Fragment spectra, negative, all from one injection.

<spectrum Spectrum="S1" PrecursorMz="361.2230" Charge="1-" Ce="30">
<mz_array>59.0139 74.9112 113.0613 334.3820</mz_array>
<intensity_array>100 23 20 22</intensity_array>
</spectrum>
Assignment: Ion formula C18H33O7-; adduct and structure open. Estimated probability 0.93. Retention 1119 s.
Annotated peaks: m/z 113.0613 C6H9O2-; m/z 59.0139 C2H3O2-

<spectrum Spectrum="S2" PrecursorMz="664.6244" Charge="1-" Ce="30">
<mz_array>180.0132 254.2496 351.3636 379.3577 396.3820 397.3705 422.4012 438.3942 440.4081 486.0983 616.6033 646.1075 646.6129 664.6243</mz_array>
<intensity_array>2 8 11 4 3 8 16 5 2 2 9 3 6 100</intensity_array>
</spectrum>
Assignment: Ion formula C42H82NO4-; adduct and structure open. Estimated probability 1.00. Retention 1120 s.
Annotated peaks: m/z 664.6243 C42H82NO4- (precursor); m/z 646.6129 C42H80NO3- (H2O lost); m/z 616.6033 C41H78NO2- (CH4O2 lost); m/z 438.3942 C27H52NO3-; m/z 422.4012 C27H52NO2-; m/z 379.3577 C25H47O2-; m/z 351.3636 C24H47O-; m/z 254.2496 C16H32NO-

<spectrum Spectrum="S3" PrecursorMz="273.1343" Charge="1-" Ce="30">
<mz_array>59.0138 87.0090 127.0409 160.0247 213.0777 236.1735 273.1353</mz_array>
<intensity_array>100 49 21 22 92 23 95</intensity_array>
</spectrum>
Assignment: Ion formula C13H21O6-; adduct and structure open. Estimated probability 0.99. Retention 1120 s.
Annotated peaks: m/z 273.1353 C13H21O6- (precursor); m/z 213.0777 C10H13O5- (C3H8O lost); m/z 127.0409 C6H7O3- (C7H14O3 lost); m/z 87.0090 C3H3O3- (C10H18O3 lost); m/z 59.0138 C2H3O2-

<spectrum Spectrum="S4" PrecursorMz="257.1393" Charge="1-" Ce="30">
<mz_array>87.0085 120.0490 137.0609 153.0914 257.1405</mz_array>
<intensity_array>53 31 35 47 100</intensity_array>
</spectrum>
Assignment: Ion formula C13H21O5-; adduct and structure open. Estimated probability 0.94. Retention 1120 s.
Annotated peaks: m/z 257.1405 C13H21O5- (precursor); m/z 153.0914 C9H13O2- (C4H8O3 lost); m/z 137.0609 C8H9O2- (C5H12O3 lost); m/z 87.0085 C3H3O3- (C10H18O2 lost)

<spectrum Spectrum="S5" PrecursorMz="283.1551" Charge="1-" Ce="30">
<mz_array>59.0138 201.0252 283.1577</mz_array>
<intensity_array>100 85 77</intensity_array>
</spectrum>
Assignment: Ion formula C15H23O5-; adduct and structure open. This ion alone may not settle the call. Estimated probability 0.91. Retention 1121 s.
Annotated peaks: m/z 283.1577 C15H23O5- (precursor); m/z 59.0138 C2H3O2-

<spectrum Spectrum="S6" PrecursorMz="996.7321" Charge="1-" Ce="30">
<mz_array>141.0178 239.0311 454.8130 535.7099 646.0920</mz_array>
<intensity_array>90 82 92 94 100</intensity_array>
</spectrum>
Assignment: Unassigned. Retention 1121 s.

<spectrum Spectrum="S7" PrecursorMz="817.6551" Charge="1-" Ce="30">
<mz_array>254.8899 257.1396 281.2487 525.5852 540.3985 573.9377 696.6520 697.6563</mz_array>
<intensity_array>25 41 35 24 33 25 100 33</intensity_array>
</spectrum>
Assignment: Unknown. Retention 1121 s.

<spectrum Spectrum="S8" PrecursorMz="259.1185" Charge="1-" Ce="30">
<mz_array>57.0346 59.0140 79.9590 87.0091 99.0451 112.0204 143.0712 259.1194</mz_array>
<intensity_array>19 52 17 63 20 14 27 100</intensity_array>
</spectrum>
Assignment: Ion formula C12H19O6-; adduct and structure open. Estimated probability 1.00. Retention 1121 s.
Annotated peaks: m/z 259.1194 C12H19O6- (precursor); m/z 143.0712 C7H11O3- (C5H8O3 lost); m/z 99.0451 C5H7O2- (C7H12O4 lost); m/z 87.0091 C3H3O3- (C9H16O3 lost); m/z 59.0140 C2H3O2-; m/z 57.0346 C3H5O-

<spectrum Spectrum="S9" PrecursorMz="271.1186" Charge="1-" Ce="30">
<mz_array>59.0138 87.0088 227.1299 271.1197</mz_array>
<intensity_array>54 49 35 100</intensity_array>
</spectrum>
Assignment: Ion formula C13H19O6-; adduct and structure open. Estimated probability 0.99. Retention 1121 s.
Annotated peaks: m/z 271.1197 C13H19O6- (precursor); m/z 87.0088 C3H3O3- (C10H16O3 lost); m/z 59.0138 C2H3O2-

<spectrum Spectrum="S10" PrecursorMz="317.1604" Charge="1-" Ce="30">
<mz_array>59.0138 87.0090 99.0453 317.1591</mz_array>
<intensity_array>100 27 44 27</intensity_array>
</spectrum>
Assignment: Ion formula C15H25O7-; adduct and structure open. Estimated probability 0.95. Retention 1122 s.
Annotated peaks: m/z 317.1591 C15H25O7- (precursor); m/z 99.0453 C5H7O2-; m/z 87.0090 C3H3O3-; m/z 59.0138 C2H3O2-

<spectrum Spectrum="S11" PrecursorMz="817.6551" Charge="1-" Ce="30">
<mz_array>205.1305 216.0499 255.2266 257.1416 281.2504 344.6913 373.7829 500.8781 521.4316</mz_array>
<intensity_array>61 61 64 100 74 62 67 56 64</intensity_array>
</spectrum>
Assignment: Unassigned. Retention 1122 s.

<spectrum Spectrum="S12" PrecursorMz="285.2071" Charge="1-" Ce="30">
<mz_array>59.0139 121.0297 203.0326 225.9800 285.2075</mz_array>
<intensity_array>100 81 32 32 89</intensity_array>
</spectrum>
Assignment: Ion formula C16H29O4-; adduct and structure open. Estimated probability 0.93. Retention 1122 s.
Annotated peaks: m/z 285.2075 C16H29O4- (precursor); m/z 121.0297 C7H5O2- (C9H24O2 lost); m/z 59.0139 C2H3O2-

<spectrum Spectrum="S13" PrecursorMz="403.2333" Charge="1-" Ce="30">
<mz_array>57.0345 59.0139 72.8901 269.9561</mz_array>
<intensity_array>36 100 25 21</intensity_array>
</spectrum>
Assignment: Ion formula C20H35O8-; adduct and structure open. Estimated probability 0.96. Retention 1122 s.
Annotated peaks: m/z 59.0139 C2H3O2-; m/z 57.0345 C3H5O-

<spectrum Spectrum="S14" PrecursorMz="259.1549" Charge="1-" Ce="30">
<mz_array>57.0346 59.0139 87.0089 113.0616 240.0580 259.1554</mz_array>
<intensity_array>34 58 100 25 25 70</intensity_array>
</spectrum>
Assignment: Ion formula C13H23O5-; adduct and structure open. Estimated probability 1.00. Retention 1123 s.
Annotated peaks: m/z 259.1554 C13H23O5- (precursor); m/z 113.0616 C6H9O2- (C7H14O3 lost); m/z 87.0089 C3H3O3- (C10H20O2 lost); m/z 59.0139 C2H3O2-; m/z 57.0346 C3H5O-

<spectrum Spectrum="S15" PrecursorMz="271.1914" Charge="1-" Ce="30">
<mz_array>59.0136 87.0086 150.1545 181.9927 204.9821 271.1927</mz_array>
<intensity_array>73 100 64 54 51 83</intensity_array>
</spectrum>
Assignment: Ion formula C15H27O4-; adduct and structure open. Estimated probability 0.90. Retention 1123 s.
Annotated peaks: m/z 271.1927 C15H27O4- (precursor); m/z 87.0086 C3H3O3- (C12H24O lost); m/z 59.0136 C2H3O2-

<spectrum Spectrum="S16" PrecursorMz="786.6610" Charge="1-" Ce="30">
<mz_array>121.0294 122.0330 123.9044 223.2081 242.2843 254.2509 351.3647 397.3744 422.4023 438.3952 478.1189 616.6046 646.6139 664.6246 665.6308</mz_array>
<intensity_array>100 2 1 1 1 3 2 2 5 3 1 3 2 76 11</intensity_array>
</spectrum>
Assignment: No confident match or formula. Retention 1124 s.

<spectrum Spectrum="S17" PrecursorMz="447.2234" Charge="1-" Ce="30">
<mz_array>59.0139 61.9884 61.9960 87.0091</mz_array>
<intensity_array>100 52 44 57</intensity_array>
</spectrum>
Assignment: Ion formula C21H35O10-; adduct and structure open. Estimated probability 0.92. Retention 1124 s.
Annotated peaks: m/z 87.0091 C3H3O3-; m/z 59.0139 C2H3O2-

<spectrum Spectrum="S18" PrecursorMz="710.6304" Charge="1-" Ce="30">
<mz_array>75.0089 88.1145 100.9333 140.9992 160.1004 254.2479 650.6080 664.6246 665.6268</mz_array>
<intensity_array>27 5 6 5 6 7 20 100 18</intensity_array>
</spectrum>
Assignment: Ion formula C43H84NO6-; adduct and structure open. Estimated probability 1.00. Retention 1125 s.
Annotated peaks: m/z 664.6246 C42H82NO4- (CH2O2 lost); m/z 650.6080 C41H80NO4- (C2H4O2 lost); m/z 75.0089 C2H3O3-

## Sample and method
Species: Caenorhabditis elegans
MS platform: Thermo Orbitrap ID-X Tribrid
Preparation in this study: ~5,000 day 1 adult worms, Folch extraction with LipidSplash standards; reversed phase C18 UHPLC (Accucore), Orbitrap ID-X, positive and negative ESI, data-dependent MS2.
Material: whole worms (day 1 adults)
Medium: NGM plates with OP50, 51 mM NaCl
Genotype: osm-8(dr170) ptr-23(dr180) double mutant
Method: negative mode lipidomics, C18
Time: day 1 adult
Study: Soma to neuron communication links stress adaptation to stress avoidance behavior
